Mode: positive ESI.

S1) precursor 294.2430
277.215 = 0.51, 259.206 = 0.16 "C18H27O+", 249.185 = 1.00 "C16H25O2+", 179.143 = 0.24 "C12H19O+", 161.133 = 0.22 "C12H17+", 151.097 = 0.26, 145.122 = 0.16 "C8H17O2+", 135.117 = 0.22 "C10H15+", 133.101 = 0.19 "C10H13+", 121.101 = 0.22 "C9H13+", 119.086 = 0.17 "C9H11+", 109.101 = 0.16 "C8H13+", 107.086 = 0.24 "C8H11+", 99.081 = 0.16 "C6H11O+", 95.086 = 0.26 "C7H11+", 93.070 = 0.26 "C7H9+", 89.060 = 0.57, 81.070 = 0.27 "C6H9+"
Call: The ion is C18H32NO2+. Estimated probability 0.98. Elutes at 10.0 min.

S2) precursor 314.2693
297.170 = 0.11, 223.097 = 0.12, 215.164 = 0.11 "C12H23O3+", 214.180 = 0.99 "C12H24NO2+", 197.154 = 0.15 "C12H21O2+", 179.143 = 0.19, 161.133 = 0.24 "C12H17+", 139.075 = 0.13 "C8H11O2+", 131.107 = 0.24 "C7H15O2+", 121.065 = 1.00 "C8H9O+", 109.101 = 0.05 "C8H13+", 103.039 = 0.30 "C4H7O3+", 95.086 = 0.19 "C7H11+", 95.049 = 0.06 "C6H7O+", 93.070 = 0.13 "C7H9+", 85.065 = 0.05 "C5H9O+", 83.086 = 0.05 "C6H11+", 81.070 = 0.09 "C6H9+"
Call: The ion is C18H36NO3+. Estimated probability 0.91. Elutes at 10.0 min.

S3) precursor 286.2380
254.212 = 1.00 "C15H28NO2+", 236.201 = 0.09 "C15H26NO+", 226.217 = 0.04, 209.190 = 0.08 "C14H25O+", 208.206 = 0.16 "C14H26N+", 201.164 = 0.04, 191.180 = 0.12 "C14H23+", 152.144 = 0.05 "C10H18N+", 138.128 = 0.04, 135.117 = 0.09 "C10H15+", 121.101 = 0.08 "C9H13+", 109.101 = 0.09 "C8H13+", 107.086 = 0.05 "C8H11+", 97.101 = 0.03, 95.086 = 0.12 "C7H11+", 93.070 = 0.04, 83.086 = 0.04 "C6H11+", 81.070 = 0.07 "C6H9+"
Call: The ion is C16H32NO3+. Estimated probability 1.00. Elutes at 10.0 min.

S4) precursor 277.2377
151.097 = 0.28 "C6H15O4+", 133.086 = 0.19, 107.070 = 0.03, 89.060 = 1.00, 85.101 = 0.21 "C6H13+"
Call: The ion is C15H33O4+. Estimated probability 1.00. Elutes at 10.1 min.

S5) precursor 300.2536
300.253 = 0.17 "C17H34NO3+ (precursor)", 283.227 = 0.22 "C17H31O3+", 174.149 = 0.09 "C9H20NO2+", 173.117 = 0.36 "C9H17O3+", 172.133 = 0.41 "C9H18NO2+", 156.138 = 1.00 "C9H18NO+", 155.107 = 0.31 "C9H15O2+", 139.112 = 0.49 "C9H15O+", 127.112 = 0.89 "C8H15O+", 121.101 = 0.15 "C9H13+", 111.117 = 0.11 "C8H15+", 109.101 = 0.55 "C8H13+", 103.075 = 0.05 "C5H11O2+", 97.101 = 0.11 "C7H13+", 97.065 = 0.06 "C6H9O+", 95.086 = 0.07 "C7H11+", 93.070 = 0.06 "C7H9+", 81.070 = 0.10 "C6H9+"
Call: The ion is C17H34NO3+. Estimated probability 0.99. Elutes at 10.1 min.

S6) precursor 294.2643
277.238 = 0.30 "C15H33O4+", 215.201 = 0.04, 151.097 = 0.76 "C6H15O4+", 133.086 = 0.33, 107.070 = 0.05 "C4H11O3+", 89.060 = 1.00, 85.101 = 0.21 "C6H13+"
Call: Ion C15H36NO4+, likely [M+NH4]+ of C15H32O4; structure open. Class: Organooxygen compounds. Estimated probability 0.99. Elutes at 10.1 min.
Ranked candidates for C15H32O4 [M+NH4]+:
  2-[2-(2-nonoxyethoxy)ethoxy]ethanol, CCCCCCCCCOCCOCCOCCO: 45%
  2-[2-[2-(7-methyloctoxy)ethoxy]ethoxy]ethanol, CC(C)CCCCCCOCCOCCOCCO: 4%
  something else: 51%

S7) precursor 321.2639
321.269 = 0.07, 289.221 = 0.03, 219.138 = 0.05, 195.123 = 0.21 "C8H19O5+", 177.113 = 0.06, 151.097 = 0.05 "C6H15O4+", 133.086 = 0.35, 107.070 = 0.04 "C4H11O3+", 95.086 = 0.02, 89.060 = 1.00, 85.101 = 0.18 "C6H13+"
Call: Ion C17H37O5+, likely [M+H]+ of C17H36O5; structure open. Class: Organooxygen compounds. Estimated probability 0.99. Elutes at 10.1 min.
Ranked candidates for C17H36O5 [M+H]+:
  2-[2-[2-(2-nonoxyethoxy)ethoxy]ethoxy]ethanol, CCCCCCCCCOCCOCCOCCOCCO: 49%
  2-[2-[2-[2-(7-methyloctoxy)ethoxy]ethoxy]ethoxy]ethanol, CC(C)CCCCCCOCCOCCOCCOCCO: 4%
  2-[2-[2-[2-(2-methyloctoxy)ethoxy]ethoxy]ethoxy]ethanol, CCCCCCC(C)COCCOCCOCCOCCO: 4%
  2-[2-[2-[2-(3-methyloctoxy)ethoxy]ethoxy]ethoxy]ethanol, CCCCCC(C)CCOCCOCCOCCOCCO: 4%
  2-[2-[2-[2-(6-methyloctoxy)ethoxy]ethoxy]ethoxy]ethanol, CCC(C)CCCCCOCCOCCOCCOCCO: 3%
  something else: 36%

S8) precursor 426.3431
409.316 = 0.22 "C21H45O7+", 409.147 = 0.14, 283.175 = 0.23 "C12H27O7+", 177.112 = 0.17 "C8H17O4+", 167.107 = 0.14 "C10H15O2+", 163.076 = 0.25 "C10H11O2+", 155.071 = 0.12 "C8H11O3+", 149.096 = 0.27 "C10H13O+", 133.086 = 0.57 "C6H13O3+", 121.101 = 0.13 "C9H13+", 107.086 = 0.22 "C8H11+", 105.034 = 0.12 "C7H5O+", 95.086 = 0.20 "C7H11+", 93.070 = 0.13 "C7H9+", 89.060 = 1.00 "C4H9O2+", 85.101 = 0.17 "C6H13+", 83.086 = 0.13 "C6H11+", 81.070 = 0.18 "C6H9+"
Call: Ion C21H48NO7+, likely [M+NH4]+ of C21H44O7; structure open. Class: Organooxygen compounds. Estimated probability 0.97. Elutes at 10.1 min.
Ranked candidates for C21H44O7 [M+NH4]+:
  CCCCCCCCCOCCOCCOCCOCCOCCOCCO: 18%
  something else: 82%

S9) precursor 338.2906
321.265 = 0.43 "C17H37O5+", 321.210 = 0.06, 303.232 = 0.06, 199.133 = 0.06, 195.123 = 0.43 "C8H19O5+", 193.086 = 0.08, 177.112 = 0.09, 161.060 = 0.28, 151.097 = 0.05 "C6H15O4+", 133.086 = 0.41, 133.065 = 0.08, 121.101 = 0.06 "C9H13+", 109.101 = 0.06 "C8H13+", 107.086 = 0.07 "C8H11+", 107.070 = 0.06 "C4H11O3+", 95.086 = 0.06 "C7H11+", 89.060 = 1.00, 85.101 = 0.15 "C6H13+"
Call: Ion C17H40NO5+, likely [M+NH4]+ of C17H36O5; structure open. Class: Organooxygen compounds. Estimated probability 0.95. Elutes at 10.1 min.
Ranked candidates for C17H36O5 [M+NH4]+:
  2-[2-[2-(2-nonoxyethoxy)ethoxy]ethoxy]ethanol, CCCCCCCCCOCCOCCOCCOCCO: 34%
  2-[2-[2-[2-(7-methyloctoxy)ethoxy]ethoxy]ethoxy]ethanol, CC(C)CCCCCCOCCOCCOCCOCCO: 6%
  something else: 60%

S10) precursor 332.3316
332.331 = 1.00 "C23H42N+ (precursor)", 240.269 = 0.31 "C16H34N+", 91.054 = 0.55 "C7H7+"
Call: [M]+ of C23H42N: Benzyl-dimethyl-tetradecylammonium, CCCCCCCCCCCCCC[N+](C)(C)Cc1ccccc1, or an isomer much like it. Class: Benzene and substituted derivatives. Estimated probability 0.97. Elutes at 10.1 min.
Ranked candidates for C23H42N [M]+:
  Benzyl-dimethyl-tetradecylammonium, CCCCCCCCCCCCCC[N+](C)(C)Cc1ccccc1: 97%
  something else: 3%

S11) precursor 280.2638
280.264 = 0.33 "C18H34NO+ (precursor)", 263.237 = 0.50 "C18H31O+", 245.227 = 0.55 "C18H29+", 196.060 = 0.31, 161.133 = 0.23, 147.117 = 0.27 "C11H15+", 135.117 = 0.20 "C10H15+", 133.101 = 0.36 "C10H13+", 123.117 = 0.33 "C9H15+", 121.101 = 0.29 "C9H13+", 119.086 = 0.26 "C9H11+", 109.101 = 0.66 "C8H13+", 107.086 = 0.22 "C8H11+", 97.101 = 0.36 "C7H13+", 95.086 = 1.00 "C7H11+", 93.070 = 0.25 "C7H9+", 83.086 = 0.45 "C6H11+", 81.070 = 0.93 "C6H9+"
Call: The ion is C18H34NO+. Class: Fatty Acyls. Estimated probability 0.99. Elutes at 10.2 min.

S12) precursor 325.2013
293.175 = 0.09 "C17H25O4+", 269.138 = 0.24 "C14H21O5+", 237.112 = 1.00 "C13H17O4+", 219.101 = 0.03, 213.089 = 0.17, 209.117 = 0.97 "C12H17O3+", 207.138 = 0.05 "C13H19O2+", 191.107 = 0.05 "C12H15O2+", 181.122 = 0.03, 181.050 = 0.05 "C9H9O4+", 153.055 = 0.08 "C8H9O3+", 146.105 = 0.03, 145.101 = 0.03, 131.107 = 0.25 "C7H15O2+", 111.044 = 0.05 "C6H7O2+", 95.086 = 0.03, 83.086 = 0.05 "C6H11+", 82.989 = 0.03
Call: Ion C18H29O5+, likely [M+H]+ of C18H28O5; structure open. Estimated probability 0.90. Elutes at 10.2 min.

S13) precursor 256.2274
256.228 = 0.33 "C15H30NO2+ (precursor)", 239.201 = 0.18 "C15H27O2+", 221.190 = 0.51 "C15H25O+", 203.180 = 0.81 "C15H23+", 147.117 = 0.31, 139.112 = 0.23 "C9H15O+", 137.133 = 0.18 "C10H17+", 135.117 = 0.17 "C10H15+", 133.101 = 0.28 "C10H13+", 123.117 = 0.32 "C9H15+", 121.101 = 0.50 "C9H13+", 111.117 = 0.33 "C8H15+", 109.101 = 0.52 "C8H13+", 107.086 = 0.19 "C8H11+", 97.101 = 0.79 "C7H13+", 95.086 = 1.00 "C7H11+", 83.086 = 0.51 "C6H11+", 81.070 = 0.69 "C6H9+"
Call: The ion is C15H30NO2+. Estimated probability 0.99. Elutes at 10.2 min.

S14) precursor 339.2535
239.164 = 0.16 "C14H23O3+", 221.154 = 0.42 "C14H21O2+", 203.143 = 0.14, 185.132 = 0.09 "C14H17+", 163.112 = 0.04 "C11H15O+", 161.133 = 0.04 "C12H17+", 161.096 = 0.02, 159.117 = 0.04 "C12H15+", 147.080 = 0.03, 145.101 = 0.07 "C11H13+", 143.086 = 0.02, 127.112 = 0.04, 121.101 = 0.23 "C9H13+", 119.086 = 0.06 "C9H11+", 113.060 = 1.00 "C6H9O2+", 109.101 = 0.06 "C8H13+", 95.049 = 0.97 "C6H7O+", 85.065 = 0.03
Call: Ion C20H35O4+, likely [M+H]+ of C20H34O4; structure open. Estimated probability 0.88. Elutes at 10.2 min.

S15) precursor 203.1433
203.143 = 1.00 "C14H19O+ (precursor)", 185.133 = 0.48 "C14H17+", 175.149 = 0.12 "C13H19+", 161.133 = 0.20 "C12H17+", 161.096 = 0.14 "C11H13O+", 159.117 = 0.53 "C12H15+", 157.101 = 0.30 "C12H13+", 147.081 = 0.16 "C10H11O+", 145.101 = 0.45 "C11H13+", 143.086 = 0.30 "C11H11+", 133.101 = 0.16 "C10H13+", 131.086 = 0.14 "C10H11+", 129.070 = 0.11, 121.101 = 0.13 "C9H13+", 119.086 = 0.30 "C9H11+", 107.086 = 0.19 "C8H11+", 105.070 = 0.20 "C8H9+", 91.054 = 0.11 "C7H7+"
Call: Level 3: related to the [M+H-2H2O]+ ion of Dihydrojasmonic Acid, CCCCCC1C(=O)CCC1CC(=O)O, with +C2H2 (+26.0157 Da). 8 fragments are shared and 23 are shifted. Ion formula C14H19O+. Probably C2H2 more (two carbons and a double bond); the site is not known. The formula is firmer than the structure. Elutes at 10.2 min.

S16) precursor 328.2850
296.259 = 0.70 "C18H34NO2+", 279.232 = 1.00 "C18H31O2+", 261.222 = 0.21 "C18H29O+", 172.133 = 0.57 "C9H18NO2+", 170.118 = 0.21 "C9H16NO2+", 153.128 = 0.21 "C10H17O+", 141.127 = 0.29 "C9H17O+", 140.107 = 0.19 "C8H14NO+", 135.117 = 0.20 "C10H15+", 135.081 = 0.18 "C9H11O+", 123.117 = 0.22 "C9H15+", 123.081 = 0.27 "C8H11O+", 121.101 = 0.26 "C9H13+", 111.117 = 0.21 "C8H15+", 109.101 = 0.21 "C8H13+", 107.086 = 0.20 "C8H11+", 95.086 = 0.56 "C7H11+", 81.070 = 0.38 "C6H9+"
Call: The ion is C19H38NO3+. Estimated probability 1.00. Elutes at 10.3 min.

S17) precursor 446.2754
429.249 = 1.00 "C22H37O8+", 343.176 = 0.02, 301.201 = 0.07 "C16H29O5+", 283.190 = 0.05 "C16H27O4+", 215.128 = 0.75 "C11H19O4+", 197.117 = 0.08 "C11H17O3+", 179.107 = 0.06 "C11H15O2+", 147.065 = 0.08 "C6H11O4+", 129.055 = 0.25 "C6H9O3+", 111.044 = 0.40 "C6H7O2+", 101.060 = 0.14 "C5H9O2+", 83.049 = 0.06 "C5H7O+"
Call: The ion is C22H40NO8+. Estimated probability 1.00. Elutes at 10.3 min.

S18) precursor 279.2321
279.231 = 0.62 "C18H31O2+ (precursor)", 261.220 = 0.27, 153.128 = 0.48 "C10H17O+", 153.091 = 0.25 "C9H13O2+", 151.112 = 0.19 "C10H15O+", 135.117 = 0.50 "C10H15+", 133.101 = 0.19 "C10H13+", 123.117 = 0.23 "C9H15+", 121.101 = 0.46 "C9H13+", 111.117 = 0.31 "C8H15+", 109.101 = 0.53 "C8H13+", 107.086 = 1.00 "C8H11+", 97.101 = 0.17 "C7H13+", 95.086 = 0.77 "C7H11+", 93.070 = 0.58 "C7H9+", 83.086 = 0.39 "C6H11+", 81.070 = 0.81 "C6H9+", 79.055 = 0.29 "C6H7+"
Call: The ion is C18H31O2+. Class: Fatty Acyls. Estimated probability 1.00. Elutes at 10.4 min.

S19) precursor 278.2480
278.248 = 0.30 "C18H32NO+ (precursor)", 261.222 = 0.80 "C18H29O+", 243.211 = 0.54 "C18H27+", 177.164 = 0.20 "C13H21+", 173.133 = 0.24, 163.148 = 0.29 "C12H19+", 149.133 = 0.28 "C11H17+", 147.117 = 0.19 "C11H15+", 145.101 = 0.20 "C11H13+", 135.117 = 0.33 "C10H15+", 123.117 = 0.34 "C9H15+", 121.101 = 0.41 "C9H13+", 109.101 = 0.58 "C8H13+", 107.086 = 0.32 "C8H11+", 95.086 = 1.00 "C7H11+", 93.070 = 0.34 "C7H9+", 81.070 = 0.99 "C6H9+", 79.055 = 0.19 "C6H7+"
Call: The ion is C18H32NO+. Estimated probability 0.98. Elutes at 10.4 min.

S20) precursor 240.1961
240.196 = 1.00 "C14H26NO2+ (precursor)", 222.157 = 0.02, 198.105 = 0.03, 180.174 = 0.02, 168.110 = 0.03, 164.079 = 0.02, 113.060 = 0.02, 109.101 = 0.03 "C8H13+", 106.037 = 0.02, 95.049 = 0.02, 86.097 = 0.80 "C5H12N+"
Call: The ion is C14H26NO2+. Estimated probability 0.99. Elutes at 10.4 min.

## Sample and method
Source given for the study: environmental samples
Mass spectrometer: Q Exactive
Setting: coral reef
Material: reef water dissolved organic matter
Study: Moorea2021 Diel PearlJam Recharge
